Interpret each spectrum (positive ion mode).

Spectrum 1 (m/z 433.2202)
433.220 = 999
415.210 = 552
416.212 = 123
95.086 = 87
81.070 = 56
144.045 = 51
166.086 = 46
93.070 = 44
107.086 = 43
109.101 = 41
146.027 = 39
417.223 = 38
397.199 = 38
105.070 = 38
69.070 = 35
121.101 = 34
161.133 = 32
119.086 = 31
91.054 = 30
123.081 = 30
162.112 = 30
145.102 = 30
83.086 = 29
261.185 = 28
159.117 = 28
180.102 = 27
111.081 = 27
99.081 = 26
C22H34NaO7+; most likely C22H34O7 as [M+Na]+. No structure assigned. Estimated probability 0.94. Retention 3.8 min.
Peak formulas, by exact mass: m/z 433.220 C22H34NaO7+ precursor | m/z 415.210 C22H32NaO6+ (H2O lost) | m/z 261.185 C17H25O2+ (C5H9NaO5 lost) | m/z 161.133 C12H17+ | m/z 159.117 C12H15+ | m/z 145.102 C11H13+ | m/z 123.081 C8H11O+ | m/z 121.101 C9H13+ | m/z 119.086 C9H11+ | m/z 111.081 C7H11O+ | m/z 109.101 C8H13+ | m/z 107.086 C8H11+ | m/z 105.070 C8H9+ | m/z 99.081 C6H11O+ | m/z 95.086 C7H11+ | m/z 93.070 C7H9+ | m/z 91.054 C7H7+ | m/z 83.086 C6H11+ | m/z 81.070 C6H9+ | m/z 69.070 C5H9+

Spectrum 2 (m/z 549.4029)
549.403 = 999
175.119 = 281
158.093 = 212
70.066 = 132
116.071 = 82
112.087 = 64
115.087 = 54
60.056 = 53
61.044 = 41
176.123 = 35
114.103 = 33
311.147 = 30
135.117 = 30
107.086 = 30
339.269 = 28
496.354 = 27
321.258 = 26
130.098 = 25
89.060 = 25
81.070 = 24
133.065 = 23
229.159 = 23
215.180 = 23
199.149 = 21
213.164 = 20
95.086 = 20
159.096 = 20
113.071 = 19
Formula C30H52N4O5, ion [M+H]+. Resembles Arg-DCA (CC(CCC(=O)NC(CCCN=C(N)N)C(=O)O)C1CCC2C3CCC4CC(O)CCC4(C)C3CC(O)C12C) but not peak for peak; possibly an isomer. Retention 3.9 min.
Peak formulas, by exact mass: m/z 549.403 C30H53N4O5+ precursor | m/z 496.354 C30H46N3O3+ (2 H2O + NH3 lost) | m/z 339.269 C24H35O+ | m/z 215.180 C16H23+ | m/z 213.164 C16H21+ | m/z 199.149 C15H19+ | m/z 175.119 C6H15N4O2+ | m/z 158.093 C6H12N3O2+ | m/z 135.117 C10H15+ | m/z 130.098 C5H12N3O+ | m/z 116.071 C5H10NO2+ | m/z 115.087 C5H11N2O+ | m/z 114.103 C5H12N3+ | m/z 112.087 C5H10N3+ | m/z 107.086 C8H11+ | m/z 95.086 C7H11+ | m/z 81.070 C6H9+ | m/z 70.066 C4H8N+

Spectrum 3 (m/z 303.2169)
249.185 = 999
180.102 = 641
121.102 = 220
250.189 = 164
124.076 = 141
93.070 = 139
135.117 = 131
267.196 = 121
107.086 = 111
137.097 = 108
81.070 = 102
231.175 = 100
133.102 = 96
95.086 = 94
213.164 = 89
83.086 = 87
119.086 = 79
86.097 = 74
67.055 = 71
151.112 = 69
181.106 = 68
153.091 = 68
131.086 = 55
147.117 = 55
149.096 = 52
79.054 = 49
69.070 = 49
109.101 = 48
C16H31O5+; most likely C16H30O5 as [M+H]+. No structure assigned. Estimated probability 0.97. Retention 3.9 min.
Peak formulas, by exact mass: m/z 267.196 C16H27O3+ (2 H2O lost) | m/z 249.185 C16H25O2+ (3 H2O lost) | m/z 231.175 C16H23O+ (H8O4 lost) | m/z 213.164 C16H21+ (H10O5 lost) | m/z 153.091 C9H13O2+ (C7H18O3 lost) | m/z 151.112 C10H15O+ (C6H16O4 lost) | m/z 149.096 C10H13O+ (C6H18O4 lost) | m/z 147.117 C11H15+ (C5H16O5 lost) | m/z 137.097 C9H13O+ (C7H18O4 lost) | m/z 135.117 C10H15+ (C6H16O5 lost) | m/z 133.102 C10H13+ (C6H18O5 lost) | m/z 131.086 C10H11+ (C6H20O5 lost) | m/z 121.102 C9H13+ (C7H18O5 lost) | m/z 119.086 C9H11+ (C7H20O5 lost) | m/z 109.101 C8H13+ (C8H18O5 lost) | m/z 107.086 C8H11+ (C8H20O5 lost) | m/z 95.086 C7H11+ | m/z 93.070 C7H9+ | m/z 83.086 C6H11+ | m/z 81.070 C6H9+ | m/z 79.054 C6H7+ | m/z 69.070 C5H9+ | m/z 67.055 C5H7+

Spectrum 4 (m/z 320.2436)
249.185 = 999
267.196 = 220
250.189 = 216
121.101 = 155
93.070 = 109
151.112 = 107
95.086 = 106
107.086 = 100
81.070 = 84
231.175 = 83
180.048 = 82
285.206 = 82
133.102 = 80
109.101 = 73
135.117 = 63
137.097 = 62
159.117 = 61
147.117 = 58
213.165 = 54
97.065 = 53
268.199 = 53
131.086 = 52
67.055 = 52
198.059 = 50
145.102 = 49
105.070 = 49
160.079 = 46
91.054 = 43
C16H34NO5+; most likely C16H30O5 as [M+NH4]+. No structure assigned. Estimated probability 0.96. Retention 3.9 min.
Peak formulas, by exact mass: m/z 285.206 C16H29O4+ (H2O + NH3 lost) | m/z 267.196 C16H27O3+ (2 H2O + NH3 lost) | m/z 249.185 C16H25O2+ (H9NO3 lost) | m/z 231.175 C16H23O+ (H11NO4 lost) | m/z 159.117 C12H15+ (C4H19NO5 lost) | m/z 151.112 C10H15O+ (C6H19NO4 lost) | m/z 147.117 C11H15+ (C5H19NO5 lost) | m/z 145.102 C11H13+ (C5H21NO5 lost) | m/z 137.097 C9H13O+ (C7H21NO4 lost) | m/z 135.117 C10H15+ (C6H19NO5 lost) | m/z 133.102 C10H13+ (C6H21NO5 lost) | m/z 131.086 C10H11+ (C6H23NO5 lost) | m/z 121.101 C9H13+ (C7H21NO5 lost) | m/z 109.101 C8H13+ | m/z 107.086 C8H11+ | m/z 105.070 C8H9+ | m/z 97.065 C6H9O+ | m/z 95.086 C7H11+ | m/z 93.070 C7H9+ | m/z 91.054 C7H7+ | m/z 81.070 C6H9+ | m/z 67.055 C5H7+

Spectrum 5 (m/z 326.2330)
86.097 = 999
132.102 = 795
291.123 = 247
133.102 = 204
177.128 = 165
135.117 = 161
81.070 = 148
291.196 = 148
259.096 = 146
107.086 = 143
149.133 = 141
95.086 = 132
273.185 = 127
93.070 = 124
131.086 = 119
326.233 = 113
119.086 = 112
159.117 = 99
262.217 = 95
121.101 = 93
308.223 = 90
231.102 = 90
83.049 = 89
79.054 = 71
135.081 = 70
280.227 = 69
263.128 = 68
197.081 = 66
The ion is C18H32NO4+. Estimated probability 1.00. Retention 4.0 min.
Possible structures for C18H31NO4 [M+H]+ (probability): 21% N-<9,10-dihydrojasmonoyl>-(S)-isoleucine, CCCCCC1C(=O)CCC1CC(=O)NC(C(=O)O)C(C)CC | 79% something else
Peak formulas, by exact mass: m/z 326.233 C18H32NO4+ precursor | m/z 308.223 C18H30NO3+ (H2O lost) | m/z 291.196 C18H27O3+ (H2O + NH3 lost) | m/z 280.227 C17H30NO2+ (CH2O2 lost) | m/z 273.185 C18H25O2+ (2 H2O + NH3 lost) | m/z 262.217 C17H28NO+ (CH2O2 + H2O lost) | m/z 197.081 C10H13O4+ (C8H19N lost) | m/z 177.128 C12H17O+ (C6H15NO3 lost) | m/z 159.117 C12H15+ (C6H17NO4 lost) | m/z 149.133 C11H17+ (C7H15NO4 lost) | m/z 135.117 C10H15+ (C8H17NO4 lost) | m/z 135.081 C9H11O+ (C9H21NO3 lost) | m/z 133.102 C10H13+ (C8H19NO4 lost) | m/z 132.102 C6H14NO2+ (C12H18O2 lost) | m/z 131.086 C10H11+ (C8H21NO4 lost) | m/z 121.101 C9H13+ | m/z 119.086 C9H11+ | m/z 107.086 C8H11+ | m/z 95.086 C7H11+ | m/z 93.070 C7H9+ | m/z 86.097 C5H12N+ | m/z 83.049 C5H7O+ | m/z 81.070 C6H9+ | m/z 79.054 C6H7+

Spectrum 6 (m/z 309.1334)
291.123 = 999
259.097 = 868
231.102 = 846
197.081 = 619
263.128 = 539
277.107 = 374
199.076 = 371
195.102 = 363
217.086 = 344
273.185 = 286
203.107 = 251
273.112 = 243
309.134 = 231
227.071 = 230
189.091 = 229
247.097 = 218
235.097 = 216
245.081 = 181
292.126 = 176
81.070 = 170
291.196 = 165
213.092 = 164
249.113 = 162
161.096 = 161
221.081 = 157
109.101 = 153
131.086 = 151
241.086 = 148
C16H21O6+; most likely C16H20O6 as [M+H]+. No structure assigned. Estimated probability 0.94. Retention 4.0 min.
Possible structures for C16H20O6 [M+H]+ (probability): 30% COC1=C(OC)C(=O)C(CCC2(C)CCC(=O)O2)=C(C)C1=O | 17% COC1=C(OC)C(=O)C(CC=C(C)CCC(=O)O)=C(C)C1=O | 9% COCC12C(=O)C(OC)=CC(=O)C1CC=C(C)C2CC(=O)O | 4% C=CCC1=C(C(C)(C)CC(=O)O)C(=O)C(OC)=C(OC)C1=O | 40% something else
Peak formulas, by exact mass: m/z 309.134 C16H21O6+ precursor | m/z 291.123 C16H19O5+ (H2O lost) | m/z 277.107 C15H17O5+ (CH4O lost) | m/z 273.112 C16H17O4+ (2 H2O lost) | m/z 263.128 C15H19O4+ (CH2O2 lost) | m/z 259.097 C15H15O4+ (CH6O2 lost) | m/z 249.113 C14H17O4+ (C2H4O2 lost) | m/z 247.097 C14H15O4+ (C2H6O2 lost) | m/z 245.081 C14H13O4+ (C2H8O2 lost) | m/z 241.086 C15H13O3+ (CH8O3 lost) | m/z 235.097 C13H15O4+ (C3H6O2 lost) | m/z 231.102 C14H15O3+ (C2H6O3 lost) | m/z 227.071 C14H11O3+ (C2H10O3 lost) | m/z 221.081 C12H13O4+ (C4H8O2 lost) | m/z 217.086 C13H13O3+ (C3H8O3 lost) | m/z 213.092 C14H13O2+ (C2H8O4 lost) | m/z 203.107 C13H15O2+ (C3H6O4 lost) | m/z 199.076 C13H11O2+ (C3H10O4 lost) | m/z 197.081 C10H13O4+ (C6H8O2 lost) | m/z 195.102 C11H15O3+ (C5H6O3 lost) | m/z 189.091 C12H13O2+ (C4H8O4 lost) | m/z 161.096 C11H13O+ (C5H8O5 lost) | m/z 131.086 C10H11+ (C6H10O6 lost) | m/z 109.101 C8H13+ | m/z 81.070 C6H9+

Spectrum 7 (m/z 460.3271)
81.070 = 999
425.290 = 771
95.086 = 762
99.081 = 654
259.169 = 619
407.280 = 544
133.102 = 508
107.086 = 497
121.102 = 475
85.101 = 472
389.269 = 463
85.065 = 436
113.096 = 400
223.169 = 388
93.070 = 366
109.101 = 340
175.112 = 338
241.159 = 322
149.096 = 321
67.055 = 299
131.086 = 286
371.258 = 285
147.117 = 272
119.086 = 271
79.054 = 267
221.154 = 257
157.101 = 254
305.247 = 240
C24H46NO7+; most likely C24H42O7 as [M+NH4]+. No structure assigned. Estimated probability 0.97. Retention 4.0 min.
Peak formulas, by exact mass: m/z 425.290 C24H41O6+ (H2O + NH3 lost) | m/z 407.280 C24H39O5+ (2 H2O + NH3 lost) | m/z 389.269 C24H37O4+ (H9NO3 lost) | m/z 371.258 C24H35O3+ (H11NO4 lost) | m/z 241.159 C17H21O+ | m/z 223.169 C14H23O2+ | m/z 221.154 C14H21O2+ | m/z 175.112 C12H15O+ | m/z 157.101 C12H13+ | m/z 149.096 C10H13O+ | m/z 147.117 C11H15+ | m/z 133.102 C10H13+ | m/z 131.086 C10H11+ | m/z 121.102 C9H13+ | m/z 119.086 C9H11+ | m/z 113.096 C7H13O+ | m/z 109.101 C8H13+ | m/z 107.086 C8H11+ | m/z 99.081 C6H11O+ | m/z 95.086 C7H11+ | m/z 93.070 C7H9+ | m/z 85.101 C6H13+ | m/z 85.065 C5H9O+ | m/z 81.070 C6H9+ | m/z 79.054 C6H7+ | m/z 67.055 C5H7+

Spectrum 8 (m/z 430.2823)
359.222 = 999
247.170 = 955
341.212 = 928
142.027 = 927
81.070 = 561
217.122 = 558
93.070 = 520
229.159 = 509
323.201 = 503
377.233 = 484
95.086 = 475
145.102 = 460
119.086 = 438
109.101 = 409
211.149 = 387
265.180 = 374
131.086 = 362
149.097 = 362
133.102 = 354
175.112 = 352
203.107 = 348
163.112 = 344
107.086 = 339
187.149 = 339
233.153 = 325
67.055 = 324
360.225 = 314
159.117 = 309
C22H40NO7+; most likely C22H36O7 as [M+NH4]+. No structure assigned. Estimated probability 0.91. Retention 4.1 min.
Peak formulas, by exact mass: m/z 377.233 C22H33O5+ (2 H2O + NH3 lost) | m/z 359.222 C22H31O4+ (H9NO3 lost) | m/z 341.212 C22H29O3+ (H11NO4 lost) | m/z 265.180 C16H25O3+ (C6H15NO4 lost) | m/z 233.153 C15H21O2+ (C7H19NO5 lost) | m/z 229.159 C16H21O+ | m/z 217.122 C14H17O2+ | m/z 211.149 C16H19+ | m/z 203.107 C13H15O2+ | m/z 187.149 C14H19+ | m/z 175.112 C12H15O+ | m/z 163.112 C11H15O+ | m/z 159.117 C12H15+ | m/z 149.097 C10H13O+ | m/z 145.102 C11H13+ | m/z 142.027 C6H6O4+• | m/z 133.102 C10H13+ | m/z 131.086 C10H11+ | m/z 119.086 C9H11+ | m/z 109.101 C8H13+ | m/z 107.086 C8H11+ | m/z 95.086 C7H11+ | m/z 93.070 C7H9+ | m/z 81.070 C6H9+ | m/z 67.055 C5H7+

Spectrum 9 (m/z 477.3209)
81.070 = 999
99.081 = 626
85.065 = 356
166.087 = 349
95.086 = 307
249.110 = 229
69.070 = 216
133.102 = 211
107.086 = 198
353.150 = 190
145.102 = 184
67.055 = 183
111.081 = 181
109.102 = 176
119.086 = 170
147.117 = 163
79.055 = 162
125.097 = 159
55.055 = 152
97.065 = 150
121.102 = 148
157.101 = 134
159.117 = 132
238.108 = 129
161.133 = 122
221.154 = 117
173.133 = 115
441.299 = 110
The ion is C28H45O6+. Estimated probability 1.00. Retention 4.1 min.
Peak formulas, by exact mass: m/z 221.154 C14H21O2+ | m/z 173.133 C13H17+ | m/z 161.133 C12H17+ | m/z 159.117 C12H15+ | m/z 157.101 C12H13+ | m/z 147.117 C11H15+ | m/z 145.102 C11H13+ | m/z 133.102 C10H13+ | m/z 125.097 C8H13O+ | m/z 121.102 C9H13+ | m/z 119.086 C9H11+ | m/z 111.081 C7H11O+ | m/z 109.102 C8H13+ | m/z 107.086 C8H11+ | m/z 99.081 C6H11O+ | m/z 97.065 C6H9O+ | m/z 95.086 C7H11+ | m/z 85.065 C5H9O+ | m/z 81.070 C6H9+ | m/z 79.055 C6H7+ | m/z 69.070 C5H9+ | m/z 67.055 C5H7+ | m/z 55.055 C4H7+

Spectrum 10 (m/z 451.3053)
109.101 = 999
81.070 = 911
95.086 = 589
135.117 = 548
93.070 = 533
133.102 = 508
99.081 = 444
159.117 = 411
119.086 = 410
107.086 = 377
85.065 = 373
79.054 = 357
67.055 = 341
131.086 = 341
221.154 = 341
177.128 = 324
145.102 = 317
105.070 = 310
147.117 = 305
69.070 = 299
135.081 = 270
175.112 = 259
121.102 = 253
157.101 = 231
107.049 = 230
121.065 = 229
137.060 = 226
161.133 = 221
The ion is C26H43O6+. Estimated probability 0.96. Retention 4.2 min.
Peak formulas, by exact mass: m/z 221.154 C14H21O2+ | m/z 177.128 C12H17O+ | m/z 175.112 C12H15O+ | m/z 161.133 C12H17+ | m/z 159.117 C12H15+ | m/z 157.101 C12H13+ | m/z 147.117 C11H15+ | m/z 145.102 C11H13+ | m/z 137.060 C8H9O2+ | m/z 135.117 C10H15+ | m/z 135.081 C9H11O+ | m/z 133.102 C10H13+ | m/z 131.086 C10H11+ | m/z 121.102 C9H13+ | m/z 121.065 C8H9O+ | m/z 119.086 C9H11+ | m/z 109.101 C8H13+ | m/z 107.086 C8H11+ | m/z 107.049 C7H7O+ | m/z 105.070 C8H9+ | m/z 99.081 C6H11O+ | m/z 95.086 C7H11+ | m/z 93.070 C7H9+ | m/z 85.065 C5H9O+ | m/z 81.070 C6H9+ | m/z 79.054 C6H7+ | m/z 69.070 C5H9+ | m/z 67.055 C5H7+

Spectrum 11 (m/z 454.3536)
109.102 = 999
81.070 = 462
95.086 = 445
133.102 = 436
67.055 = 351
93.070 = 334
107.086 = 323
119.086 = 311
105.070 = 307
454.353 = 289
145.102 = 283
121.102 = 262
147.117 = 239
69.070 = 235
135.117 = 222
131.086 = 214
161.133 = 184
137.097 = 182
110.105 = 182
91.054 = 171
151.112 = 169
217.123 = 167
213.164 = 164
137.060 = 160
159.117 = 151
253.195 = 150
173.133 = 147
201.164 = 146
The ion is C26H48NO5+. Estimated probability 1.00. Retention 4.2 min.
Peak formulas, by exact mass: m/z 454.353 C26H48NO5+ precursor | m/z 217.123 C14H17O2+ | m/z 213.164 C16H21+ | m/z 201.164 C15H21+ | m/z 173.133 C13H17+ | m/z 161.133 C12H17+ | m/z 159.117 C12H15+ | m/z 151.112 C10H15O+ | m/z 147.117 C11H15+ | m/z 145.102 C11H13+ | m/z 137.097 C9H13O+ | m/z 137.060 C8H9O2+ | m/z 135.117 C10H15+ | m/z 133.102 C10H13+ | m/z 131.086 C10H11+ | m/z 121.102 C9H13+ | m/z 119.086 C9H11+ | m/z 109.102 C8H13+ | m/z 107.086 C8H11+ | m/z 105.070 C8H9+ | m/z 95.086 C7H11+ | m/z 93.070 C7H9+ | m/z 91.054 C7H7+ | m/z 81.070 C6H9+ | m/z 69.070 C5H9+ | m/z 67.055 C5H7+

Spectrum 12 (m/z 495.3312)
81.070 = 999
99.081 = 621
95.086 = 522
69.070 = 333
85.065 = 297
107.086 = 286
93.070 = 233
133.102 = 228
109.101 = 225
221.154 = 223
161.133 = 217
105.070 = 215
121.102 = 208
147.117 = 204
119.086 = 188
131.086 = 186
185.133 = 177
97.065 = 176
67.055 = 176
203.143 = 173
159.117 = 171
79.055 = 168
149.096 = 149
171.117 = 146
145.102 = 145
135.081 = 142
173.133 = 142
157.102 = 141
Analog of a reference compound (CC(CC(O)C(C)(O)C1CCC2(O)C3=CC(=O)C4CC(O)C(O)CC4(C)C3CCC12C)C(C)(O)CO); mass difference -15.9949, -O. 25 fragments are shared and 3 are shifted. Likely C28H46O7, observed as [M+H]+. The formula is firmer than the structure. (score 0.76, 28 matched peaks). Retention 4.2 min.
Peak formulas, by exact mass: m/z 173.133 C13H17+ | m/z 159.117 C12H15+ | m/z 157.102 C12H13+ | m/z 149.096 C10H13O+ | m/z 145.102 C11H13+ | m/z 135.081 C9H11O+ | m/z 133.102 C10H13+ | m/z 131.086 C10H11+ | m/z 121.102 C9H13+ | m/z 119.086 C9H11+ | m/z 109.101 C8H13+ | m/z 107.086 C8H11+ | m/z 105.070 C8H9+ | m/z 99.081 C6H11O+ | m/z 95.086 C7H11+ | m/z 93.070 C7H9+ | m/z 85.065 C5H9O+ | m/z 81.070 C6H9+ | m/z 79.055 C6H7+ | m/z 69.070 C5H9+ | m/z 67.055 C5H7+

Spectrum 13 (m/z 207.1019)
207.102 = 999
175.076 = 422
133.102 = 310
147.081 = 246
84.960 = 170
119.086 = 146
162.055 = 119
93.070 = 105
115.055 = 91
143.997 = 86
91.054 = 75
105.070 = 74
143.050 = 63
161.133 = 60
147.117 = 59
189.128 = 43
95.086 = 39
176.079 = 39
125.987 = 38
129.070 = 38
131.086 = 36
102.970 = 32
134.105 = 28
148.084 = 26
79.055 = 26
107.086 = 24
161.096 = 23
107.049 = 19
Best ion formula, uncertain: C12H15O3+. May be an in-source fragment. Estimated probability 0.70. Retention 4.3 min.
Peak formulas, by exact mass: m/z 207.102 C12H15O3+ precursor | m/z 175.076 C11H11O2+ (CH4O lost) | m/z 161.096 C11H13O+ (CH2O2 lost) | m/z 147.081 C10H11O+ (C2H4O2 lost) | m/z 143.050 C10H7O+ (C2H8O2 lost) | m/z 133.102 C10H13+ (C2H2O3 lost) | m/z 131.086 C10H11+ (C2H4O3 lost) | m/z 129.070 C10H9+ (C2H6O3 lost) | m/z 119.086 C9H11+ (C3H4O3 lost) | m/z 115.055 C9H7+ (C3H8O3 lost) | m/z 107.086 C8H11+ (C4H4O3 lost) | m/z 107.049 C7H7O+ (C5H8O2 lost) | m/z 105.070 C8H9+ (C4H6O3 lost) | m/z 95.086 C7H11+ (C5H4O3 lost) | m/z 93.070 C7H9+ (C5H6O3 lost) | m/z 91.054 C7H7+ (C5H8O3 lost) | m/z 79.055 C6H7+ (C6H8O3 lost)

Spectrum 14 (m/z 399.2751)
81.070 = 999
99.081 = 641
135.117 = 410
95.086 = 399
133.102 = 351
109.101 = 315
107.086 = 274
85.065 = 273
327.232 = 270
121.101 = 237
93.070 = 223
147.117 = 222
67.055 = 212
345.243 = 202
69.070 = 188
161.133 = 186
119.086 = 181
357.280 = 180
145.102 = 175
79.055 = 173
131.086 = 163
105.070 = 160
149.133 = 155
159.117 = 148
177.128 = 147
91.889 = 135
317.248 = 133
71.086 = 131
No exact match. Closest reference: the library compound, CC1CCC2(CO)C(C(=O)O)=CCCC2C1(C)CCC(CO)CCO ([M+H]+ 355.2479), shifted by +44.0262 (+C2H4O). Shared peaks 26, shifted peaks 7. That gives C22H38O6 ([M+H]+). The link is tentative. Retention 4.3 min.
Peak formulas, by exact mass: m/z 345.243 C22H33O3+ (3 H2O lost) | m/z 327.232 C22H31O2+ (H8O4 lost) | m/z 317.248 C21H33O2+ (CH6O4 lost) | m/z 177.128 C12H17O+ | m/z 161.133 C12H17+ | m/z 159.117 C12H15+ | m/z 149.133 C11H17+ | m/z 147.117 C11H15+ | m/z 145.102 C11H13+ | m/z 135.117 C10H15+ | m/z 133.102 C10H13+ | m/z 131.086 C10H11+ | m/z 121.101 C9H13+ | m/z 119.086 C9H11+ | m/z 109.101 C8H13+ | m/z 107.086 C8H11+ | m/z 105.070 C8H9+ | m/z 95.086 C7H11+ | m/z 93.070 C7H9+ | m/z 85.065 C5H9O+ | m/z 81.070 C6H9+ | m/z 79.055 C6H7+ | m/z 69.070 C5H9+ | m/z 67.055 C5H7+

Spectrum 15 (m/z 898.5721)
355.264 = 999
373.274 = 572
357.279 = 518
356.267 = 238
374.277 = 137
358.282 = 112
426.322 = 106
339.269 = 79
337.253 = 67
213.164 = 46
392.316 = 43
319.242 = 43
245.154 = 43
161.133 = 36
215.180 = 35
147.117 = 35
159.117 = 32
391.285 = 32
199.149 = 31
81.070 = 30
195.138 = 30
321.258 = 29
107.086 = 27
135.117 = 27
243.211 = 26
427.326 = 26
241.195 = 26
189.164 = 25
Unknown. Retention 4.3 min.

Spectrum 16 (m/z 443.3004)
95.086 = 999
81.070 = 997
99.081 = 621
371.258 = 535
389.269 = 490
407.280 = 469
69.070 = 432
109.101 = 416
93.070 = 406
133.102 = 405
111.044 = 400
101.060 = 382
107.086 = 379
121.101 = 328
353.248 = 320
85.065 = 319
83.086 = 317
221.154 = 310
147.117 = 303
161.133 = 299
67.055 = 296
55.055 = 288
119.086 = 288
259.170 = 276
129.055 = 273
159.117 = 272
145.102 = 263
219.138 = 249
Best formula C24H42O7 as [M+H]+; not identified further. Retention 4.3 min.
Peak formulas, by exact mass: m/z 407.280 C24H39O5+ (2 H2O lost) | m/z 389.269 C24H37O4+ (3 H2O lost) | m/z 371.258 C24H35O3+ (H8O4 lost) | m/z 353.248 C24H33O2+ (H10O5 lost) | m/z 221.154 C14H21O2+ | m/z 219.138 C14H19O2+ | m/z 161.133 C12H17+ | m/z 159.117 C12H15+ | m/z 147.117 C11H15+ | m/z 145.102 C11H13+ | m/z 133.102 C10H13+ | m/z 129.055 C6H9O3+ | m/z 121.101 C9H13+ | m/z 119.086 C9H11+ | m/z 111.044 C6H7O2+ | m/z 109.101 C8H13+ | m/z 107.086 C8H11+ | m/z 101.060 C5H9O2+ | m/z 99.081 C6H11O+ | m/z 95.086 C7H11+ | m/z 93.070 C7H9+ | m/z 85.065 C5H9O+ | m/z 83.086 C6H11+ | m/z 81.070 C6H9+ | m/z 69.070 C5H9+ | m/z 67.055 C5H7+ | m/z 55.055 C4H7+

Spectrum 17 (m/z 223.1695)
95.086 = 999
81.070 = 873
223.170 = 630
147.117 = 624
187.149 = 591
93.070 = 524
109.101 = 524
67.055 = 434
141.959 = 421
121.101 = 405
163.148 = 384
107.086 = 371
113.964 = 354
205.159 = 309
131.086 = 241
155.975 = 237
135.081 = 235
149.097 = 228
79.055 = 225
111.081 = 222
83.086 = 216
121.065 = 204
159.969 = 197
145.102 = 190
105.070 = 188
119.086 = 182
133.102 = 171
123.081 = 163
The ion is C14H23O2+. Estimated probability 1.00. Retention 4.3 min.
Peak formulas, by exact mass: m/z 223.170 C14H23O2+ precursor | m/z 205.159 C14H21O+ (H2O lost) | m/z 187.149 C14H19+ (2 H2O lost) | m/z 163.148 C12H19+ (C2H4O2 lost) | m/z 149.097 C10H13O+ (C4H10O lost) | m/z 147.117 C11H15+ (C3H8O2 lost) | m/z 145.102 C11H13+ (C3H10O2 lost) | m/z 135.081 C9H11O+ (C5H12O lost) | m/z 133.102 C10H13+ (C4H10O2 lost) | m/z 123.081 C8H11O+ (C6H12O lost) | m/z 121.101 C9H13+ (C5H10O2 lost) | m/z 121.065 C8H9O+ (C6H14O lost) | m/z 119.086 C9H11+ (C5H12O2 lost) | m/z 111.081 C7H11O+ (C7H12O lost) | m/z 109.101 C8H13+ (C6H10O2 lost) | m/z 107.086 C8H11+ (C6H12O2 lost) | m/z 105.070 C8H9+ (C6H14O2 lost) | m/z 95.086 C7H11+ (C7H12O2 lost) | m/z 93.070 C7H9+ (C7H14O2 lost) | m/z 83.086 C6H11+ (C8H12O2 lost) | m/z 81.070 C6H9+ (C8H14O2 lost) | m/z 79.055 C6H7+ (C8H16O2 lost) | m/z 67.055 C5H7+ (C9H16O2 lost)

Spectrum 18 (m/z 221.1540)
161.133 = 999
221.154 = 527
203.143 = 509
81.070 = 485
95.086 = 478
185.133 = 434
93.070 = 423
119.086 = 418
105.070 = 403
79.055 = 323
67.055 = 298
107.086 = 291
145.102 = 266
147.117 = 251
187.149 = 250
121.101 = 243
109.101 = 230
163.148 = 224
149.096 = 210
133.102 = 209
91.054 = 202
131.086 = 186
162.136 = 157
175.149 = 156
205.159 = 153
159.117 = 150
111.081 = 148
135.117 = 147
The ion is C14H21O2+. Estimated probability 1.00. Retention 4.4 min.
Peak formulas, by exact mass: m/z 221.154 C14H21O2+ precursor | m/z 203.143 C14H19O+ (H2O lost) | m/z 185.133 C14H17+ (2 H2O lost) | m/z 175.149 C13H19+ (CH2O2 lost) | m/z 163.148 C12H19+ (C2H2O2 lost) | m/z 161.133 C12H17+ (C2H4O2 lost) | m/z 159.117 C12H15+ (C2H6O2 lost) | m/z 149.096 C10H13O+ (C4H8O lost) | m/z 147.117 C11H15+ (C3H6O2 lost) | m/z 145.102 C11H13+ (C3H8O2 lost) | m/z 135.117 C10H15+ (C4H6O2 lost) | m/z 133.102 C10H13+ (C4H8O2 lost) | m/z 131.086 C10H11+ (C4H10O2 lost) | m/z 121.101 C9H13+ (C5H8O2 lost) | m/z 119.086 C9H11+ (C5H10O2 lost) | m/z 111.081 C7H11O+ (C7H10O lost) | m/z 109.101 C8H13+ (C6H8O2 lost) | m/z 107.086 C8H11+ (C6H10O2 lost) | m/z 105.070 C8H9+ (C6H12O2 lost) | m/z 95.086 C7H11+ (C7H10O2 lost) | m/z 93.070 C7H9+ (C7H12O2 lost) | m/z 91.054 C7H7+ (C7H14O2 lost) | m/z 81.070 C6H9+ (C8H12O2 lost) | m/z 79.055 C6H7+ (C8H14O2 lost) | m/z 67.055 C5H7+ (C9H14O2 lost)

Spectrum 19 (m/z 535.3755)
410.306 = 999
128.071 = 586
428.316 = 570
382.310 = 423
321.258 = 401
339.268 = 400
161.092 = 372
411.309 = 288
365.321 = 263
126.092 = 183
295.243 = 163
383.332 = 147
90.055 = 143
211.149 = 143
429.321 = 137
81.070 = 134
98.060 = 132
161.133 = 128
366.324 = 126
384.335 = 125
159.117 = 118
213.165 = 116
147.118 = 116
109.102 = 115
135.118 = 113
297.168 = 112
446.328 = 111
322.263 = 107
C30H51N2O6+; most likely C30H50N2O6 as [M+H]+. No structure assigned. Estimated probability 0.94. Retention 4.4 min.
Possible structures for C30H50N2O6 [M+H]+ (probability): 20% CC(NC(=O)C(C)NC(=O)CCC(C)C1CCC2C3CCC4CC(O)CCC4(C)C3CC(O)C12C)C(=O)O (in silico) | 80% something else
Peak formulas, by exact mass: m/z 446.328 C27H44NO4+ (C3H7NO2 lost) | m/z 428.316 C27H42NO3+ (C3H9NO3 lost) | m/z 410.306 C27H40NO2+ (C3H11NO4 lost) | m/z 383.332 C27H43O+ (C3H8N2O5 lost) | m/z 382.310 C26H40NO+ (C4H11NO5 lost) | m/z 365.321 C27H41+ (C3H10N2O6 lost) | m/z 339.268 C24H35O+ (C6H16N2O5 lost) | m/z 295.243 C22H31+ | m/z 213.165 C16H21+ | m/z 211.149 C16H19+ | m/z 161.133 C12H17+ | m/z 161.092 C6H13N2O3+ | m/z 159.117 C12H15+ | m/z 147.118 C11H15+ | m/z 135.118 C10H15+ | m/z 128.071 C6H10NO2+ | m/z 126.092 C7H12NO+ | m/z 109.102 C8H13+ | m/z 98.060 C5H8NO+ | m/z 90.055 C3H8NO2+ | m/z 81.070 C6H9+

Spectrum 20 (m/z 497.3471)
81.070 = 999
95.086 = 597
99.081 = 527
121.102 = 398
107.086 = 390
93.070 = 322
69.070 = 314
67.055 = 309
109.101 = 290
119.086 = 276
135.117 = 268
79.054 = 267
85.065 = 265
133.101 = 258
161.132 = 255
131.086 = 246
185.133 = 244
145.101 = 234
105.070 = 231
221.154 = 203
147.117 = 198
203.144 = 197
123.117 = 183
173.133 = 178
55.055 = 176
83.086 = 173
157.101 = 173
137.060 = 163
Best ion formula, uncertain: C28H49O7+. Another ion of the same compound would help confirm this. Estimated probability 0.87. Retention 4.5 min.
Peak formulas, by exact mass: m/z 221.154 C14H21O2+ | m/z 203.144 C14H19O+ | m/z 185.133 C14H17+ | m/z 173.133 C13H17+ | m/z 161.132 C12H17+ | m/z 157.101 C12H13+ | m/z 147.117 C11H15+ | m/z 145.101 C11H13+ | m/z 137.060 C8H9O2+ | m/z 135.117 C10H15+ | m/z 133.101 C10H13+ | m/z 131.086 C10H11+ | m/z 123.117 C9H15+ | m/z 121.102 C9H13+ | m/z 119.086 C9H11+ | m/z 109.101 C8H13+ | m/z 107.086 C8H11+ | m/z 105.070 C8H9+ | m/z 99.081 C6H11O+ | m/z 95.086 C7H11+ | m/z 93.070 C7H9+ | m/z 85.065 C5H9O+ | m/z 83.086 C6H11+ | m/z 81.070 C6H9+ | m/z 79.054 C6H7+ | m/z 69.070 C5H9+ | m/z 67.055 C5H7+ | m/z 55.055 C4H7+

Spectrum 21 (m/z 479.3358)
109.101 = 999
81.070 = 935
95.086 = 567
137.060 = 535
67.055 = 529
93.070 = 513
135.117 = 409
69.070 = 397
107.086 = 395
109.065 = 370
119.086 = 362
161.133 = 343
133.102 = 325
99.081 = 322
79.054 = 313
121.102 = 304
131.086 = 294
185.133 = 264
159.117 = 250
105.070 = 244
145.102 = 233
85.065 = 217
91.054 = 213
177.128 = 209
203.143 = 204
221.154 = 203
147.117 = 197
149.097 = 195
C28H47O6+; most likely C28H46O6 as [M+H]+. No structure assigned. Estimated probability 0.83. Retention 4.5 min.
Peak formulas, by exact mass: m/z 221.154 C14H21O2+ | m/z 203.143 C14H19O+ | m/z 185.133 C14H17+ | m/z 177.128 C12H17O+ | m/z 161.133 C12H17+ | m/z 159.117 C12H15+ | m/z 149.097 C10H13O+ | m/z 147.117 C11H15+ | m/z 145.102 C11H13+ | m/z 137.060 C8H9O2+ | m/z 135.117 C10H15+ | m/z 133.102 C10H13+ | m/z 131.086 C10H11+ | m/z 121.102 C9H13+ | m/z 119.086 C9H11+ | m/z 109.101 C8H13+ | m/z 109.065 C7H9O+ | m/z 107.086 C8H11+ | m/z 105.070 C8H9+ | m/z 99.081 C6H11O+ | m/z 95.086 C7H11+ | m/z 93.070 C7H9+ | m/z 91.054 C7H7+ | m/z 85.065 C5H9O+ | m/z 81.070 C6H9+ | m/z 79.054 C6H7+ | m/z 69.070 C5H9+ | m/z 67.055 C5H7+

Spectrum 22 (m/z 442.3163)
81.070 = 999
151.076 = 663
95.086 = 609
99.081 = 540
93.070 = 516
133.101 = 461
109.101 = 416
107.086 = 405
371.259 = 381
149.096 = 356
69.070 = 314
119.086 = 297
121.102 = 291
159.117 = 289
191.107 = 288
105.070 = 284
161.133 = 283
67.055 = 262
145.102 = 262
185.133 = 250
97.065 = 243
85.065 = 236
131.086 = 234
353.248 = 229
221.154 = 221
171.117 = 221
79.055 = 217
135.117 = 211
C24H44NO6+; most likely C24H40O6 as [M+NH4]+. No structure assigned. Estimated probability 0.94. Retention 4.5 min.
Peak formulas, by exact mass: m/z 371.259 C24H35O3+ (H9NO3 lost) | m/z 353.248 C24H33O2+ (H11NO4 lost) | m/z 221.154 C14H21O2+ | m/z 191.107 C12H15O2+ | m/z 185.133 C14H17+ | m/z 171.117 C13H15+ | m/z 161.133 C12H17+ | m/z 159.117 C12H15+ | m/z 151.076 C9H11O2+ | m/z 149.096 C10H13O+ | m/z 145.102 C11H13+ | m/z 135.117 C10H15+ | m/z 133.101 C10H13+ | m/z 131.086 C10H11+ | m/z 121.102 C9H13+ | m/z 119.086 C9H11+ | m/z 109.101 C8H13+ | m/z 107.086 C8H11+ | m/z 105.070 C8H9+ | m/z 99.081 C6H11O+ | m/z 97.065 C6H9O+ | m/z 95.086 C7H11+ | m/z 93.070 C7H9+ | m/z 85.065 C5H9O+ | m/z 81.070 C6H9+ | m/z 79.055 C6H7+ | m/z 69.070 C5H9+ | m/z 67.055 C5H7+

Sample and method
Sample origin: Homo sapiens
Acquired on: Q Exactive
Preparation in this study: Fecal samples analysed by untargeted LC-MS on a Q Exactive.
Material: feces
Clinical group: inflammatory bowel disease
Dataset: IBD Stool Samples Metabolomics
Tags: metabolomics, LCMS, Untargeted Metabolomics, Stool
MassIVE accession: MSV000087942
